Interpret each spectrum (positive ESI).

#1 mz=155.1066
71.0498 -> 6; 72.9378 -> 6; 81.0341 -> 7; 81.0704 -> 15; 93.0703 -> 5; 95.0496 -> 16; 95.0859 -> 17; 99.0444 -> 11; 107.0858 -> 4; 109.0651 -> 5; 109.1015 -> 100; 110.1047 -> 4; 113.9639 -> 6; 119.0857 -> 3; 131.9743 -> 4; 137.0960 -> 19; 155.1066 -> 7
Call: C9H15O2+; most likely C9H14O2 as [M+H]+. No structure assigned. Observed at 645 s.
Peaks:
  155.1066 C9H15O2+ (precursor)
  137.0960 C9H13O+ loss of H2O
  109.1015 C8H13+ loss of CH2O2
  109.0651 C7H9O+ loss of C2H6O
  107.0858 C8H11+ loss of CH4O2
  99.0444 C5H7O2+ loss of C4H8
  95.0859 C7H11+ loss of C2H4O2
  95.0496 C6H7O+ loss of C3H8O
  93.0703 C7H9+ loss of C2H6O2
  81.0704 C6H9+ loss of C3H6O2
  81.0341 C5H5O+ loss of C4H10O
  71.0498 C4H7O+ loss of C5H8O
Candidates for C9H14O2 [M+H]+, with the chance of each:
  2-nonen-4-olide, CCCCCC1C=CC(=O)O1 0.43
  2-butan-2-yl-2,3-dihydropyran-6-one, CCC(C)C1CC=CC(=O)O1 0.05
  2-butyl-3-methyl-2H-furan-5-one, CCCCC1OC(=O)C=C1C 0.03
  something else 0.49

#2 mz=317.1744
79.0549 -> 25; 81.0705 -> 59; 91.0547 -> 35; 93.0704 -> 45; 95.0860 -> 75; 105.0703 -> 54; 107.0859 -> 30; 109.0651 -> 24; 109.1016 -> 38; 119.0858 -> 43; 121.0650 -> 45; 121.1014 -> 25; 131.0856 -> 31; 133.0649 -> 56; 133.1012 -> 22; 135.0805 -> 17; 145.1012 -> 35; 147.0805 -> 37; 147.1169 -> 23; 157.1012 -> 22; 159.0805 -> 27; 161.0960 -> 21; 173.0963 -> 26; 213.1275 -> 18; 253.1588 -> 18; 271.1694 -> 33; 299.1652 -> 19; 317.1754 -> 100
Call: Ion formula C19H25O4+; adduct and structure open. Observed at 648 s.
Peaks:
  317.1754 C19H25O4+ (precursor)
  299.1652 C19H23O3+ loss of H2O
  271.1694 C18H23O2+ loss of CH2O2
  253.1588 C18H21O+ loss of CH2O2 + H2O
  213.1275 C15H17O+
  173.0963 C12H13O+
  161.0960 C11H13O+
  159.0805 C11H11O+
  157.1012 C12H13+
  147.1169 C11H15+
  147.0805 C10H11O+
  145.1012 C11H13+
  135.0805 C9H11O+
  133.1012 C10H13+
  133.0649 C9H9O+
  131.0856 C10H11+
  121.1014 C9H13+
  121.0650 C8H9O+
  119.0858 C9H11+
  109.1016 C8H13+
  109.0651 C7H9O+
  107.0859 C8H11+
  105.0703 C8H9+
  95.0860 C7H11+
  93.0704 C7H9+
  91.0547 C7H7+
  81.0705 C6H9+
  79.0549 C6H7+

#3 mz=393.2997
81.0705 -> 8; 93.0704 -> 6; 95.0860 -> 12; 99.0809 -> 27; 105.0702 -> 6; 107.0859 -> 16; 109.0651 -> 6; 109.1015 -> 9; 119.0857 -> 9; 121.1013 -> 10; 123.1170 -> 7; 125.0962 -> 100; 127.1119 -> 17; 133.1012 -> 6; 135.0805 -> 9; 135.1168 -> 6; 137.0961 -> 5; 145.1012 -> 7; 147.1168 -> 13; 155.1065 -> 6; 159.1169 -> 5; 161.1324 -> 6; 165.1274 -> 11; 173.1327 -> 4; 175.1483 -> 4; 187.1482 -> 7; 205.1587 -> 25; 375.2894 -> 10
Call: Ion formula C24H41O4+; adduct and structure open. Observed at 652 s.
Peaks:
  375.2894 C24H39O3+ loss of H2O
  205.1587 C14H21O+
  187.1482 C14H19+
  175.1483 C13H19+
  173.1327 C13H17+
  165.1274 C11H17O+
  161.1324 C12H17+
  159.1169 C12H15+
  155.1065 C9H15O2+
  147.1168 C11H15+
  145.1012 C11H13+
  137.0961 C9H13O+
  135.1168 C10H15+
  135.0805 C9H11O+
  133.1012 C10H13+
  127.1119 C8H15O+
  125.0962 C8H13O+
  123.1170 C9H15+
  121.1013 C9H13+
  119.0857 C9H11+
  109.1015 C8H13+
  109.0651 C7H9O+
  107.0859 C8H11+
  105.0702 C8H9+
  99.0809 C6H11O+
  95.0860 C7H11+
  93.0704 C7H9+
  81.0705 C6H9+

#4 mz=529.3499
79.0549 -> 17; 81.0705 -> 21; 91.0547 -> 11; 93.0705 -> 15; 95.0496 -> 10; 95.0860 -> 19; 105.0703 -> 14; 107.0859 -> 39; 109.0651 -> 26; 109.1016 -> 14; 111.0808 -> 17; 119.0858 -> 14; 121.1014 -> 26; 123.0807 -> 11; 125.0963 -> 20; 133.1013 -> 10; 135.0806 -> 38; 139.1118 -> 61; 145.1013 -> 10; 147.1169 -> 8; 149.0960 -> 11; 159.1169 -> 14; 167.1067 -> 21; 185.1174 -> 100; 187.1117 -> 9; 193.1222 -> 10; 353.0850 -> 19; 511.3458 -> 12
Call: Ion formula C32H49O6+; adduct and structure open. Observed at 653 s.
Peaks:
  193.1222 C12H17O2+
  187.1117 C13H15O+
  185.1174 C10H17O3+
  167.1067 C10H15O2+
  159.1169 C12H15+
  149.0960 C10H13O+
  147.1169 C11H15+
  145.1013 C11H13+
  139.1118 C9H15O+
  135.0806 C9H11O+
  133.1013 C10H13+
  125.0963 C8H13O+
  123.0807 C8H11O+
  121.1014 C9H13+
  119.0858 C9H11+
  111.0808 C7H11O+
  109.1016 C8H13+
  109.0651 C7H9O+
  107.0859 C8H11+
  105.0703 C8H9+
  95.0860 C7H11+
  95.0496 C6H7O+
  93.0705 C7H9+
  91.0547 C7H7+
  81.0705 C6H9+
  79.0549 C6H7+

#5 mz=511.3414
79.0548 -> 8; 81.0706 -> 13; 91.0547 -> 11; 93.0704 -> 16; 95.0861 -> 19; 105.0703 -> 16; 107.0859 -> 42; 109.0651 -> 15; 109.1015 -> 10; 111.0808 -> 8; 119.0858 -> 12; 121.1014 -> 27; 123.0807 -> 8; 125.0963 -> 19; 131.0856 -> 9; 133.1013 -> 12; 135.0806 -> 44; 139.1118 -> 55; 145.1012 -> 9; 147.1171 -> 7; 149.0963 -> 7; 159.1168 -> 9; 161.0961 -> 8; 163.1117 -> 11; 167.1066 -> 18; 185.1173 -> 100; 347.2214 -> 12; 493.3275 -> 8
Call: Ion formula C32H47O5+; adduct and structure open. Observed at 654 s.
Peaks:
  347.2214 C21H31O4+
  185.1173 C10H17O3+
  167.1066 C10H15O2+
  163.1117 C11H15O+
  161.0961 C11H13O+
  159.1168 C12H15+
  149.0963 C10H13O+
  147.1171 C11H15+
  145.1012 C11H13+
  139.1118 C9H15O+
  135.0806 C9H11O+
  133.1013 C10H13+
  131.0856 C10H11+
  125.0963 C8H13O+
  123.0807 C8H11O+
  121.1014 C9H13+
  119.0858 C9H11+
  111.0808 C7H11O+
  109.1015 C8H13+
  109.0651 C7H9O+
  107.0859 C8H11+
  105.0703 C8H9+
  95.0861 C7H11+
  93.0704 C7H9+
  91.0547 C7H7+
  81.0706 C6H9+
  79.0548 C6H7+

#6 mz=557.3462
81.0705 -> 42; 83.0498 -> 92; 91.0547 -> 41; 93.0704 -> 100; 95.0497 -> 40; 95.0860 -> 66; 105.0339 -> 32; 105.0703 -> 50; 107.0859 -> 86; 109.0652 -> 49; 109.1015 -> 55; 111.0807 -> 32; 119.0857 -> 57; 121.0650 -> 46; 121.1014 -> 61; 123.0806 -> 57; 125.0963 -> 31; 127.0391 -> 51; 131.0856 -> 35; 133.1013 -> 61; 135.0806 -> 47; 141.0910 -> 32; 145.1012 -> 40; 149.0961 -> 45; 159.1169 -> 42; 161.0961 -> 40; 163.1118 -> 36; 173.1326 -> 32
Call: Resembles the [M+H]+ spectrum of Alisol C monoacetate (CC(=O)OC(CC(C)C1=C2CC(O)C3C4(C)CCC(=O)C(C)(C)C4CCC3(C)C2(C)CC1=O)C1OC1(C)C, m/z 529.3524); the precursor differs by +CO. That gives C33H48O7 ([M+H]+). The scaffold is a hypothesis. Observed at 655 s.
Peaks:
  173.1326 C13H17+
  163.1118 C11H15O+
  161.0961 C11H13O+
  159.1169 C12H15+
  149.0961 C10H13O+
  145.1012 C11H13+
  135.0806 C9H11O+
  133.1013 C10H13+
  131.0856 C10H11+
  127.0391 C6H7O3+
  123.0806 C8H11O+
  121.1014 C9H13+
  121.0650 C8H9O+
  119.0857 C9H11+
  109.1015 C8H13+
  109.0652 C7H9O+
  107.0859 C8H11+
  105.0703 C8H9+
  95.0860 C7H11+
  95.0497 C6H7O+
  93.0704 C7H9+
  91.0547 C7H7+
  83.0498 C5H7O+
  81.0705 C6H9+

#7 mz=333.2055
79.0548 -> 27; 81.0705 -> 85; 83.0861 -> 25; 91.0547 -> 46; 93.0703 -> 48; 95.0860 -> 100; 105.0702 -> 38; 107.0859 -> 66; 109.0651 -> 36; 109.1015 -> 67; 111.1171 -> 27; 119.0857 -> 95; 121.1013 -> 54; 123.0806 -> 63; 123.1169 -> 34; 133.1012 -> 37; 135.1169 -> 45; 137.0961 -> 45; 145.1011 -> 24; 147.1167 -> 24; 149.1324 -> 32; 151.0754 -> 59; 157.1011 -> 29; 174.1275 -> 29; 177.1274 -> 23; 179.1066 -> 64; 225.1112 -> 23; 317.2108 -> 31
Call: C20H29O4+; most likely C20H28O4 as [M+H]+. No structure assigned. Observed at 655 s.
Peaks:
  179.1066 C11H15O2+
  177.1274 C12H17O+
  157.1011 C12H13+
  151.0754 C9H11O2+
  149.1324 C11H17+
  147.1167 C11H15+
  145.1011 C11H13+
  137.0961 C9H13O+
  135.1169 C10H15+
  133.1012 C10H13+
  123.1169 C9H15+
  123.0806 C8H11O+
  121.1013 C9H13+
  119.0857 C9H11+
  111.1171 C8H15+
  109.1015 C8H13+
  109.0651 C7H9O+
  107.0859 C8H11+
  105.0702 C8H9+
  95.0860 C7H11+
  93.0703 C7H9+
  91.0547 C7H7+
  83.0861 C6H11+
  81.0705 C6H9+
  79.0548 C6H7+
Candidates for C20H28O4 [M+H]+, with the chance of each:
  pinusolidic acid, C=C1CCC2C(C)(C(=O)O)CCCC2(C)C1CCC1=CCOC1=O 0.07
  CC1=CC(=O)CC2C1(C)CCC(C)C2(C)CCC1=CC(=O)OC1O 0.03
  something else 0.90

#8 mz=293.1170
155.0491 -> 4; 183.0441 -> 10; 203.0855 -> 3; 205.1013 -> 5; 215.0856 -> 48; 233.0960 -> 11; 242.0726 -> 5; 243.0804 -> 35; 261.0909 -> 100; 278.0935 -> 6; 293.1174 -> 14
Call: Ion formula C19H17O3+; adduct and structure open. Observed at 657 s.
Peaks:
  293.1174 C19H17O3+ (precursor)
  261.0909 C18H13O2+ loss of CH4O
  243.0804 C18H11O+ loss of CH6O2
  233.0960 C17H13O+ loss of C2H4O2
  215.0856 C17H11+ loss of C2H6O3
  205.1013 C16H13+ loss of C3H4O3
  183.0441 C12H7O2+
  155.0491 C11H7O+

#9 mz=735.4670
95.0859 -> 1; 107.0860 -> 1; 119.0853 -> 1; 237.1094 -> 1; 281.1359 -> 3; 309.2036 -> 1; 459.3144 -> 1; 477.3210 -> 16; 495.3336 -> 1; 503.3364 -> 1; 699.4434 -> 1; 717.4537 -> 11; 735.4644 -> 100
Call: C39H68NaO11+; most likely C39H68O11 as [M+Na]+. No structure assigned. Observed at 663 s.
Peaks:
  735.4644 C39H68NaO11+ (precursor)
  495.3336 C28H47O7+
  281.1359 C13H22NaO5+
  237.1094 C11H18NaO4+
  107.0860 C8H11+

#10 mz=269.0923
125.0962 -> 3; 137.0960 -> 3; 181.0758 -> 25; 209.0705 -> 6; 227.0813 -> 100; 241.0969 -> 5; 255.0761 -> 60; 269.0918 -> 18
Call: C15H13N2O3+; most likely C15H12N2O3 as [M+H]+. No structure assigned. Observed at 665 s.
Peaks:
  269.0918 C15H13N2O3+ (precursor)
  255.0761 C14H11N2O3+ loss of CH2
  241.0969 C14H13N2O2+ loss of CO
  227.0813 C13H11N2O2+ loss of C2H2O
  209.0705 C13H9N2O+ loss of C2H4O2
  181.0758 C12H9N2+ loss of C3H4O3
Candidates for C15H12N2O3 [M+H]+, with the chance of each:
  COC(=O)c1cc2c([nH]c3ccccc32)c(C(C)=O)n1 0.25
  COC(=O)c1cc2c([nH]c3ccccc32)c(C=CO)n1 (in silico) 0.05
  COC(=O)c1nc(C=O)c2[nH]c3ccccc3c2c1C 0.05
  something else 0.65

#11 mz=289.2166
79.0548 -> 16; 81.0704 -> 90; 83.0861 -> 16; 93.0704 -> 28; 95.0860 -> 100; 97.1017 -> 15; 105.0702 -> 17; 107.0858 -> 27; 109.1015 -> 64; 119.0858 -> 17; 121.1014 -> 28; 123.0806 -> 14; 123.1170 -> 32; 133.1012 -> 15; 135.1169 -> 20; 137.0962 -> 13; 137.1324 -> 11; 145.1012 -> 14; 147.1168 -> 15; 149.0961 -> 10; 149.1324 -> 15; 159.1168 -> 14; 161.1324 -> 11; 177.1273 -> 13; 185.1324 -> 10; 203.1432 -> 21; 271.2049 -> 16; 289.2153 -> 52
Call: Ion formula C19H29O2+; adduct and structure open. Observed at 666 s.
Peaks:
  289.2153 C19H29O2+ (precursor)
  203.1432 C14H19O+ loss of C5H10O
  185.1324 C14H17+
  177.1273 C12H17O+
  161.1324 C12H17+
  159.1168 C12H15+
  149.1324 C11H17+
  149.0961 C10H13O+
  147.1168 C11H15+
  145.1012 C11H13+
  137.1324 C10H17+
  137.0962 C9H13O+
  135.1169 C10H15+
  133.1012 C10H13+
  123.1170 C9H15+
  123.0806 C8H11O+
  121.1014 C9H13+
  119.0858 C9H11+
  109.1015 C8H13+
  107.0858 C8H11+
  105.0702 C8H9+
  97.1017 C7H13+
  95.0860 C7H11+
  93.0704 C7H9+
  83.0861 C6H11+
  81.0704 C6H9+
  79.0548 C6H7+

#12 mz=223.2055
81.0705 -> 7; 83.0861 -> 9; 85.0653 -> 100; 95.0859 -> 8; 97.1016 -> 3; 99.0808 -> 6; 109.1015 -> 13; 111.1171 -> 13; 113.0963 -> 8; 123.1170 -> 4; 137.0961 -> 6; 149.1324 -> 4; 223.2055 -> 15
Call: Ion formula C15H27O+; adduct and structure open. Observed at 667 s.
Peaks:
  223.2055 C15H27O+ (precursor)
  137.0961 C9H13O+ loss of C6H14
  123.1170 C9H15+
  113.0963 C7H13O+
  111.1171 C8H15+
  109.1015 C8H13+
  99.0808 C6H11O+
  95.0859 C7H11+
  85.0653 C5H9O+
  83.0861 C6H11+
  81.0705 C6H9+

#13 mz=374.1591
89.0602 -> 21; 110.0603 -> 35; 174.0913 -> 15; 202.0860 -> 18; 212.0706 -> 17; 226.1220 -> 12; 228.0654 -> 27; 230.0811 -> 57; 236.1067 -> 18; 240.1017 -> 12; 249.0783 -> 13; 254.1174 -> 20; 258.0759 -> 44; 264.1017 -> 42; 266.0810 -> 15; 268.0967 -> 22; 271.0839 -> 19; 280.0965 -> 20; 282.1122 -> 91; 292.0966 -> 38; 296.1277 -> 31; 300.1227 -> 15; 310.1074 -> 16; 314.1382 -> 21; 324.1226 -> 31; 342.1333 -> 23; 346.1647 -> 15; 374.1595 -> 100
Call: C20H24NO6+; most likely C20H23NO6 as [M+H]+. No structure assigned. Observed at 671 s.
Peaks:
  374.1595 C20H24NO6+ (precursor)
  346.1647 C19H24NO5+ loss of CO
  342.1333 C19H20NO5+ loss of CH4O
  324.1226 C19H18NO4+ loss of CH6O2
  310.1074 C18H16NO4+ loss of C2H8O2
  300.1227 C17H18NO4+ loss of C3H6O2
  296.1277 C18H18NO3+ loss of C2H6O3
  292.0966 C18H14NO3+ loss of C2H10O3
  282.1122 C17H16NO3+ loss of C3H8O3
  280.0965 C17H14NO3+ loss of C3H10O3
  271.0839 C15H13NO4+•
  268.0967 C16H14NO3+
  264.1017 C17H14NO2+
  258.0759 C14H12NO4+
  254.1174 C16H16NO2+
  240.1017 C15H14NO2+
  236.1067 C16H14NO+
  230.0811 C13H12NO3+
  228.0654 C13H10NO3+
  212.0706 C13H10NO2+
  202.0860 C12H12NO2+
  174.0913 C11H12NO+
  110.0603 C6H8NO+
  89.0602 C4H9O2+

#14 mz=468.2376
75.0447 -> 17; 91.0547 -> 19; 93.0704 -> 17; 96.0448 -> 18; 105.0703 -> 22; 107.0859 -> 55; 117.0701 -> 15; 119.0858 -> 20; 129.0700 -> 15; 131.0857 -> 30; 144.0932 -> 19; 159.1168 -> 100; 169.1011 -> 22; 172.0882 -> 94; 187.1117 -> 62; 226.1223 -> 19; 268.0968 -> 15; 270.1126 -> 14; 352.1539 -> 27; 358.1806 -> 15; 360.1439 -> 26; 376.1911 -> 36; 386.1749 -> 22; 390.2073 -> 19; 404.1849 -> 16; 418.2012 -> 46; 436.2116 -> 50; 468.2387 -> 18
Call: Ion formula C27H34NO6+; adduct and structure open. Observed at 674 s.
Peaks:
  468.2387 C27H34NO6+ (precursor)
  436.2116 C26H30NO5+ loss of CH4O
  418.2012 C26H28NO4+ loss of CH6O2
  390.2073 C25H28NO3+ loss of C2H6O3
  386.1749 C25H24NO3+ loss of C2H10O3
  376.1911 C24H26NO3+ loss of C3H8O3
  360.1439 C19H22NO6+
  358.1806 C24H24NO2+
  352.1539 C21H22NO4+
  270.1126 C16H16NO3+
  268.0968 C16H14NO3+
  226.1223 C15H16NO+
  187.1117 C13H15O+
  172.0882 C12H12O+•
  169.1011 C13H13+
  159.1168 C12H15+
  144.0932 C11H12+•
  131.0857 C10H11+
  129.0700 C10H9+
  119.0858 C9H11+
  117.0701 C9H9+
  107.0859 C8H11+
  105.0703 C8H9+
  96.0448 C5H6NO+
  93.0704 C7H9+
  91.0547 C7H7+
  75.0447 C3H7O2+
Candidates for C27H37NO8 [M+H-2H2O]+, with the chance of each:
  COC1CCC=C(C)C(=O)NC2=CC(=O)C(=O)C(=C2O)C2OC(C(C)C=C(C)C1O)C(OC)CC2C 0.16
  something else 0.84

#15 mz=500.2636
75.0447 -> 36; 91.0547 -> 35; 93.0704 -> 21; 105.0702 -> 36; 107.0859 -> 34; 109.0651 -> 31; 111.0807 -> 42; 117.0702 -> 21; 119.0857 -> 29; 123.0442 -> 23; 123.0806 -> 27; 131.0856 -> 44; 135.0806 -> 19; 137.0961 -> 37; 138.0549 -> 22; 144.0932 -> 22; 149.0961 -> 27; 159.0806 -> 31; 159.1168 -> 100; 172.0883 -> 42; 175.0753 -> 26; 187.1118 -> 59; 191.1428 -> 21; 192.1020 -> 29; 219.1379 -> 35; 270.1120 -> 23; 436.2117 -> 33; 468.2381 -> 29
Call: Ion formula C28H38NO7+; adduct and structure open. Observed at 674 s.
Peaks:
  468.2381 C27H34NO6+ loss of CH4O
  436.2117 C26H30NO5+ loss of C2H8O2
  219.1379 C14H19O2+
  192.1020 C11H14NO2+
  191.1428 C13H19O+
  187.1118 C13H15O+
  175.0753 C11H11O2+
  172.0883 C12H12O+•
  159.1168 C12H15+
  159.0806 C11H11O+
  149.0961 C10H13O+
  144.0932 C11H12+•
  138.0549 C7H8NO2+
  137.0961 C9H13O+
  135.0806 C9H11O+
  131.0856 C10H11+
  123.0806 C8H11O+
  123.0442 C7H7O2+
  119.0857 C9H11+
  117.0702 C9H9+
  111.0807 C7H11O+
  109.0651 C7H9O+
  107.0859 C8H11+
  105.0702 C8H9+
  93.0704 C7H9+
  91.0547 C7H7+
  75.0447 C3H7O2+

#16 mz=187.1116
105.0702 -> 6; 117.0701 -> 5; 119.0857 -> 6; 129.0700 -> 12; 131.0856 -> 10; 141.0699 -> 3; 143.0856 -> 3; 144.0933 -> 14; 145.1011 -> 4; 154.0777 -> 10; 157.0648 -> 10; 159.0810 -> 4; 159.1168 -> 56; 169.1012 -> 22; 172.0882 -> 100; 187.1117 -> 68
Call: Ion formula C13H15O+; adduct and structure open. Observed at 674 s.
Peaks:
  187.1117 C13H15O+ (precursor)
  172.0882 C12H12O+•
  169.1012 C13H13+ loss of H2O
  159.1168 C12H15+ loss of CO
  157.0648 C11H9O+ loss of C2H6
  145.1011 C11H13+ loss of C2H2O
  144.0933 C11H12+•
  131.0856 C10H11+ loss of C3H4O
  129.0700 C10H9+ loss of C3H6O
  119.0857 C9H11+ loss of C4H4O
  117.0701 C9H9+ loss of C4H6O
  105.0702 C8H9+ loss of C5H6O

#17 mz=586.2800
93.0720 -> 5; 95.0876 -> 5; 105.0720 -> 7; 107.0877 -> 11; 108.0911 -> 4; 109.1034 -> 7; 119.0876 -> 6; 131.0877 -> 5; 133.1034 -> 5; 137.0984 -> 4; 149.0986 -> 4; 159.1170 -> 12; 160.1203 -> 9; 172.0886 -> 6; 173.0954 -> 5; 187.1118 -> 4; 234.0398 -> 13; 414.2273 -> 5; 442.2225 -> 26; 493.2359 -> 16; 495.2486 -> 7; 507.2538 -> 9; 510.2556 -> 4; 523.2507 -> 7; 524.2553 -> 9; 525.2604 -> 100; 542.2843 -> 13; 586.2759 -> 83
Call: Not annotated. Observed at 675 s.

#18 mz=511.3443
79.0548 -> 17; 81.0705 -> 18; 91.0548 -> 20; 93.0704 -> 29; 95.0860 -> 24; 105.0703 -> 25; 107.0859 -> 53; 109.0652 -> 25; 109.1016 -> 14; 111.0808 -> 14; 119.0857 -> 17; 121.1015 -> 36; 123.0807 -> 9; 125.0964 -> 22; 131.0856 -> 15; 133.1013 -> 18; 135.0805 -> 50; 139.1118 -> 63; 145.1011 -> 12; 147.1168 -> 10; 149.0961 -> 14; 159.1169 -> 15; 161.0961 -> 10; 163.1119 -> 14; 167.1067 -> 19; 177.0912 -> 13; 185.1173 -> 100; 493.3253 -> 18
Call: Ion formula C32H47O5+; adduct and structure open. Observed at 676 s.
Peaks:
  185.1173 C10H17O3+
  177.0912 C11H13O2+
  167.1067 C10H15O2+
  163.1119 C11H15O+
  161.0961 C11H13O+
  159.1169 C12H15+
  149.0961 C10H13O+
  147.1168 C11H15+
  145.1011 C11H13+
  139.1118 C9H15O+
  135.0805 C9H11O+
  133.1013 C10H13+
  131.0856 C10H11+
  125.0964 C8H13O+
  123.0807 C8H11O+
  121.1015 C9H13+
  119.0857 C9H11+
  111.0808 C7H11O+
  109.1016 C8H13+
  109.0652 C7H9O+
  107.0859 C8H11+
  105.0703 C8H9+
  95.0860 C7H11+
  93.0704 C7H9+
  91.0548 C7H7+
  81.0705 C6H9+
  79.0548 C6H7+

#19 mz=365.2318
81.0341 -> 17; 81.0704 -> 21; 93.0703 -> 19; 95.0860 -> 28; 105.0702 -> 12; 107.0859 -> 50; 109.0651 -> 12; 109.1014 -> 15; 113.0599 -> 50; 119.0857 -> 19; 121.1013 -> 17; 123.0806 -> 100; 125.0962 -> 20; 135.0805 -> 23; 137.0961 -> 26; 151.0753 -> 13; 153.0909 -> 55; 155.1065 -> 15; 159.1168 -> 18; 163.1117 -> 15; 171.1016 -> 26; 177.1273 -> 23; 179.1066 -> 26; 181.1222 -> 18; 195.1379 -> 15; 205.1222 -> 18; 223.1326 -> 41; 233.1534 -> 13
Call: Ion formula C21H33O5+; adduct and structure open. Observed at 676 s.
Peaks:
  233.1534 C15H21O2+
  223.1326 C13H19O3+
  205.1222 C13H17O2+
  195.1379 C12H19O2+
  181.1222 C11H17O2+
  179.1066 C11H15O2+
  177.1273 C12H17O+
  171.1016 C9H15O3+
  163.1117 C11H15O+
  159.1168 C12H15+
  155.1065 C9H15O2+
  153.0909 C9H13O2+
  151.0753 C9H11O2+
  137.0961 C9H13O+
  135.0805 C9H11O+
  125.0962 C8H13O+
  123.0806 C8H11O+
  121.1013 C9H13+
  119.0857 C9H11+
  113.0599 C6H9O2+
  109.1014 C8H13+
  109.0651 C7H9O+
  107.0859 C8H11+
  105.0702 C8H9+
  95.0860 C7H11+
  93.0703 C7H9+
  81.0704 C6H9+
  81.0341 C5H5O+

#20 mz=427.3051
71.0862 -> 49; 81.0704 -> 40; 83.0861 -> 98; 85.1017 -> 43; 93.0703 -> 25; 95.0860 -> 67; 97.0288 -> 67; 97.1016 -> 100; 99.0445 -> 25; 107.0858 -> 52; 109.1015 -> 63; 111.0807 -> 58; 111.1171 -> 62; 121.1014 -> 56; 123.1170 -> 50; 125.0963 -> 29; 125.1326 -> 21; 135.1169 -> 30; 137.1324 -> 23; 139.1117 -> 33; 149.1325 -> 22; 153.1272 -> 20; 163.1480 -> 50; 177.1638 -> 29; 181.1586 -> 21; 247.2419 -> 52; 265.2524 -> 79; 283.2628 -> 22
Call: Ion formula probably C24H43O6+. Observed at 683 s.
Peaks:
  283.2628 C18H35O2+
  265.2524 C18H33O+
  247.2419 C18H31+
  181.1586 C12H21O+
  177.1638 C13H21+
  163.1480 C12H19+
  153.1272 C10H17O+
  149.1325 C11H17+
  139.1117 C9H15O+
  137.1324 C10H17+
  135.1169 C10H15+
  125.1326 C9H17+
  125.0963 C8H13O+
  123.1170 C9H15+
  121.1014 C9H13+
  111.1171 C8H15+
  111.0807 C7H11O+
  109.1015 C8H13+
  107.0858 C8H11+
  99.0445 C5H7O2+
  97.1016 C7H13+
  97.0288 C5H5O2+
  95.0860 C7H11+
  93.0703 C7H9+
  85.1017 C6H13+
  83.0861 C6H11+
  81.0704 C6H9+
  71.0862 C5H11+

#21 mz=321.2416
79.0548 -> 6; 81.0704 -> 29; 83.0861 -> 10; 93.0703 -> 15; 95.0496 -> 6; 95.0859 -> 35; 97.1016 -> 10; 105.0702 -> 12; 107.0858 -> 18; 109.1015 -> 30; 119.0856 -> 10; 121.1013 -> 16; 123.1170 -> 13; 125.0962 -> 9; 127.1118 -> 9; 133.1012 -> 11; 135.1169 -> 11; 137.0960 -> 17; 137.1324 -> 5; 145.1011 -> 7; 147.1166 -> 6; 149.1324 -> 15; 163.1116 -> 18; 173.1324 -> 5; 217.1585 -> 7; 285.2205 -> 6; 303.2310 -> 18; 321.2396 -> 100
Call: Not annotated. Observed at 686 s.

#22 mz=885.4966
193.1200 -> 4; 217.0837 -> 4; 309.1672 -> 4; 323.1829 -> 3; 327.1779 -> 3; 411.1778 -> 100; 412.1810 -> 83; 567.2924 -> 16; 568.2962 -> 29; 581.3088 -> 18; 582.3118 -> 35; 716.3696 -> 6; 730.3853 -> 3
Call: Unknown. Observed at 691 s.

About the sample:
Species named by the depositors: Streptomyces
MS platform: Q Exactive
Extract: methanol
Medium: MYM
Genotype: wild type
Project: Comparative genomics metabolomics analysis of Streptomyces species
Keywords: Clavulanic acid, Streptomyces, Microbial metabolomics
